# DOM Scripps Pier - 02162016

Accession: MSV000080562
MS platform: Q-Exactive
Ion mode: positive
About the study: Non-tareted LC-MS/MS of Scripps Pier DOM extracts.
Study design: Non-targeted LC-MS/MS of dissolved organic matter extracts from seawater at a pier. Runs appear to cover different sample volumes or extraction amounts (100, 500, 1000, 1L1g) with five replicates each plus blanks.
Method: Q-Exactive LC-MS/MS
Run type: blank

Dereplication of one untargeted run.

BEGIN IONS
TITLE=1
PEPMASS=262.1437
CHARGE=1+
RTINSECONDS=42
262.1440 999 C15H20NO3+ (precursor)
203.0705 645 C12H11O3+ loss of C3H9N
159.0807 374 C11H11O+ loss of C4H9NO2
175.0757 198 C11H11O2+ loss of C4H9NO
131.0858 73 C10H11+ loss of C5H9NO3
158.0725 61
224.9328 29
END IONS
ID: The ion is C15H20NO3+. Confidence 1.00.

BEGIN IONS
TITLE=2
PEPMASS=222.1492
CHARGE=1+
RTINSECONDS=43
222.1489 999 C13H20NO2+ (precursor)
163.0756 946 C10H11O2+ loss of C3H9N
163.0392 493
145.0649 212 C10H9O+ loss of C3H11NO
91.0543 156 C7H7+ loss of C6H13NO2
117.0700 70 C9H9+ loss of C4H11NO2
119.0494 58 C8H7O+ loss of C5H13NO
133.0648 58 C9H9O+ loss of C4H11NO
178.1229 49 C11H16NO+ loss of C2H4O
119.0857 47 C9H11+ loss of C4H9NO2
135.0443 36
204.1384 34
END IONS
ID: The ion is C13H20NO2+. Confidence 1.00.

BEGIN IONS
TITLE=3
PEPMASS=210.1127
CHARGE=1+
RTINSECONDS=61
210.1127 999 C11H16NO3+ (precursor)
192.1021 633 C11H14NO2+ loss of H2O
151.0392 131 C8H7O3+ loss of C3H9N
105.0335 37 C7H5O+ loss of C4H11NO2
END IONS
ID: The ion is C11H16NO3+. Confidence 1.00.

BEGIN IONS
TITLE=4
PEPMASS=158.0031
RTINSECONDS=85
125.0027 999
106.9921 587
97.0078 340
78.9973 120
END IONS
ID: Unassigned.

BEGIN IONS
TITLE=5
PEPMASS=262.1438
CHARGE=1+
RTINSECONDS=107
262.1440 999 C15H20NO3+ (precursor)
203.0706 633 C12H11O3+ loss of C3H9N
159.0807 614 C11H11O+ loss of C4H9NO2
131.0854 47 C10H11+ loss of C5H9NO3
158.0723 27
142.0323 23
229.0919 21
118.1392 20
END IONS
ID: The ion is C15H20NO3+. Confidence 1.00.

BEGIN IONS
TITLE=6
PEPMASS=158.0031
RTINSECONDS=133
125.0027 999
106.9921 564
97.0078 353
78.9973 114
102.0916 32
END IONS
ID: Unknown.

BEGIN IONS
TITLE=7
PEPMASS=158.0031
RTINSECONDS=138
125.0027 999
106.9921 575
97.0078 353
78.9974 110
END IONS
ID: Unassigned.

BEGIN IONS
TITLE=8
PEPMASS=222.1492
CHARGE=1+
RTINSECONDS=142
222.1490 999 C13H20NO2+ (precursor)
163.0756 694 C10H11O2+ loss of C3H9N
91.0544 338 C7H7+ loss of C6H13NO2
178.1230 239 C11H16NO+ loss of C2H4O
119.0493 190 C8H7O+ loss of C5H13NO
145.0648 165 C10H9O+ loss of C3H11NO
163.0391 164
204.1385 71 C13H18NO+ loss of H2O
135.0444 70 C8H7O2+ loss of C5H13N
117.0700 55 C9H9+ loss of C4H11NO2
130.0863 55 C6H12NO2+ loss of C7H8
164.1071 39 C10H14NO+ loss of C3H6O
133.0648 39 C9H9O+ loss of C4H11NO
119.0858 38 C9H11+ loss of C4H9NO2
162.1272 28 C11H16N+ loss of C2H4O2
END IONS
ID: The ion is C13H20NO2+. Confidence 1.00.

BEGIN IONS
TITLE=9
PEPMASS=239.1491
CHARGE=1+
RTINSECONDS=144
89.0599 999 C4H9O2+ loss of C6H14O4
133.0861 468 C6H13O3+ loss of C4H10O3
239.1478 130 C10H23O6+ (precursor)
177.1124 40 C8H17O4+ loss of C2H6O2
151.0967 38
END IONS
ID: The ion is C10H23O6+. May be an in-source fragment. Confidence 1.00.

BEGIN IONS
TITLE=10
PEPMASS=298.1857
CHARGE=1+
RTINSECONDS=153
253.1284 999 C10H21O7+ loss of C2H7N
103.0391 461 C4H7O3+ loss of C8H21NO4
207.1230 388 C9H19O5+ loss of C3H9NO2
133.0860 337 C6H13O3+ loss of C6H15NO4
89.0599 283 C4H9O2+
235.1178 239 C10H19O6+ loss of C2H9NO
121.0860 190 C5H13O3+ loss of C7H15NO4
131.0706 170 C6H11O3+ loss of C6H17NO4
87.0443 126 C4H7O2+
298.1861 125 C12H28NO7+ (precursor)
147.0654 122 C6H11O4+ loss of C6H17NO3
END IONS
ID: C12H28NO7+; most likely C12H24O7 as [M+NH4]+. No structure assigned. Confidence 0.97.
Possible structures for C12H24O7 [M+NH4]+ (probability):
  CCOC(=O)COCCOCCOCCOCCO, p=0.48
  none of these, p=0.52

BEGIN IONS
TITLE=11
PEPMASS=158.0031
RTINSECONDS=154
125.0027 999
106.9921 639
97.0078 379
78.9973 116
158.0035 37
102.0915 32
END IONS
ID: No confident match or formula.

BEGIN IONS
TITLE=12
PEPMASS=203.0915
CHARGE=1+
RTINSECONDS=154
111.0442 999 C6H7O2+ loss of C3H8O3
203.0916 657 C9H15O5+ (precursor)
101.0598 610 C5H9O2+ loss of C4H6O3
129.0547 511 C6H9O3+ loss of C3H6O2
83.0493 337 C5H7O+ loss of C4H8O4
147.0649 153 C6H11O4+ loss of C3H4O
123.0805 82 C8H11O+ loss of CH4O4
157.0865 80 C8H13O3+ loss of CH2O2
161.0969 73
END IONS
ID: C9H15O5+; most likely C9H14O5 as [M+H]+. No structure assigned. Confidence 0.72.
Possible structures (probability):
  6-(2,3-dihydroxypropoxy)-6-oxohexanoic acid, O=C(O)CCCCC(=O)OCC(O)CO as [M+H-H2O]+, p=0.09
  6-(oxiran-2-ylmethoxy)-6-oxohexanoic acid, O=C(O)CCCCC(=O)OCC1CO1 as [M+H]+, p=0.03
  O=C1CCCCC(=O)OCC(O)CO1 as [M+H]+ (in silico), p=0.03
  none of these, p=0.85

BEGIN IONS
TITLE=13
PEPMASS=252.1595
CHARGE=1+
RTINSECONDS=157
131.0493 999 C9H7O+ loss of C5H15NO2
252.1610 764 C14H22NO3+ (precursor)
163.0759 429 C10H11O2+ loss of C4H11NO
193.0859 230 C11H13O3+ loss of C3H9N
135.0441 148 C8H7O2+ loss of C6H15NO
175.0755 146 C11H11O2+ loss of C3H11NO
104.1072 121 C5H14NO+ loss of C9H8O2
161.0604 51
91.0544 41 C7H7+ loss of C7H15NO3
131.0858 37
210.9507 31
249.8879 31
END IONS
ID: C14H22NO3+; most likely C14H22NO3 as [M]+. No structure assigned. Confidence 0.73.
Possible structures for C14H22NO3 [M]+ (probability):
  C[N+](C)(C)CCOC(=O)C(CO)c1ccccc1, p=0.09
  C[N+](C)(C)CCOC(=O)C(O)Cc1ccccc1 (in silico), p=0.03
  none of these, p=0.88

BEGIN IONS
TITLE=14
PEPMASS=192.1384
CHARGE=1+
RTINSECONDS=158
192.1385 999 C12H18NO+ (precursor)
133.0650 479 C9H9O+ loss of C3H9N
105.0701 101 C8H9+ loss of C4H9NO
128.0196 63
168.9780 15
END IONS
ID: The ion is C12H18NO+. Confidence 0.91.

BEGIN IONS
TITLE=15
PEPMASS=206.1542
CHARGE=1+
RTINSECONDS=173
147.0806 999 C10H11O+ loss of C3H9N
206.1543 933 C13H20NO+ (precursor)
119.0856 184 C9H11+ loss of C4H9NO
151.9929 65
153.0004 63
141.9787 52
END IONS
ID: The ion is C13H20NO+. Confidence 1.00.
Possible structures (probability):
  CC(=O)c1ccc(CC[N+](C)(C)C)cc1 as [M]+ (in silico), p=0.13
  CCCNC1CCc2c(O)cccc2C1 as [M+H]+, p=0.13
  none of these, p=0.74

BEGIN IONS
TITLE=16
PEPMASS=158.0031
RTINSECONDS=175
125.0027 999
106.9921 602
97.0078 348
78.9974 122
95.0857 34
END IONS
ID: No annotation.

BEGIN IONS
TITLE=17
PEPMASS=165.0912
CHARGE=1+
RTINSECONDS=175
105.0701 999 C8H9+ loss of C2H4O2
91.0544 560 C7H7+ loss of C3H6O2
165.0914 380 C10H13O2+ (precursor)
141.9790 239
119.0858 89 C9H11+ loss of CH2O2
118.9633 72
105.0337 72 C7H5O+ loss of C3H8O
137.0599 56 C8H9O2+ loss of C2H4
82.9420 32
END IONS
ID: The ion is C10H13O2+. Confidence 1.00.

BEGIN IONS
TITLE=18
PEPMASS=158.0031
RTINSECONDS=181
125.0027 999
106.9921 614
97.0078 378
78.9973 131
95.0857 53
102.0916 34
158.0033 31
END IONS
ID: Unknown.

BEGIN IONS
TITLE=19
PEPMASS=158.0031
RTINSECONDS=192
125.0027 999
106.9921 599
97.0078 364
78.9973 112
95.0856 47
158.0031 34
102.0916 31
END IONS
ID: No confident match or formula.

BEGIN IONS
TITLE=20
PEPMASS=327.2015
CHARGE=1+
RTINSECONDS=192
89.0599 999 C4H9O2+
133.0861 599 C6H13O3+ loss of C8H18O5
98.9845 128
327.2010 109 C14H31O8+ (precursor)
177.1125 109 C8H17O4+ loss of C6H14O4
END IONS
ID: The ion is C14H31O8+. Confidence 1.00.

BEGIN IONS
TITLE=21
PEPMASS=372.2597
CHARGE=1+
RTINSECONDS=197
89.0599 999 C4H9O2+
327.2014 953 C14H31O8+ loss of C2H7N
133.0861 912 C6H13O3+
177.1124 251 C8H17O4+ loss of C8H21NO4
372.2595 145 C16H38NO8+ (precursor)
103.0392 104 C4H7O3+
239.1494 73 C10H23O6+ loss of C6H15NO2
87.0442 48 C4H7O2+
286.0087 31
283.1756 31
221.1387 30
END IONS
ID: C16H38NO8+; most likely C16H34O8 as [M+NH4]+. No structure assigned. Confidence 0.95.
Possible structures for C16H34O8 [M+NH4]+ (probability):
  CCOCCOCCOCCOCCOCCOCCOCCO, p=0.20
  none of these, p=0.80

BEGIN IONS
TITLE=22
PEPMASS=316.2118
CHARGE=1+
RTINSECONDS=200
102.0915 999 C5H12NO+
316.2123 631 C16H30NO5+ (precursor)
123.1169 228 C9H15+ loss of C7H15NO5
81.0702 64 C6H9+
END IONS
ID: C16H30NO5+; most likely C16H29NO5 as [M+H]+. No structure assigned. Confidence 0.90.
Possible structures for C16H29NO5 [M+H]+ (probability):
  COC(=O)CCC(=O)OCCN1C(C)(C)CC(O)CC1(C)C, p=0.11
  CC1(C)CC(OC(=O)CCCC(=O)O)CC(C)(C)N1CCO (in silico), p=0.03
  COC(=O)CCC(=O)OC1CC(C)(C)N(CCO)C(C)(C)C1 (in silico), p=0.03
  none of these, p=0.83
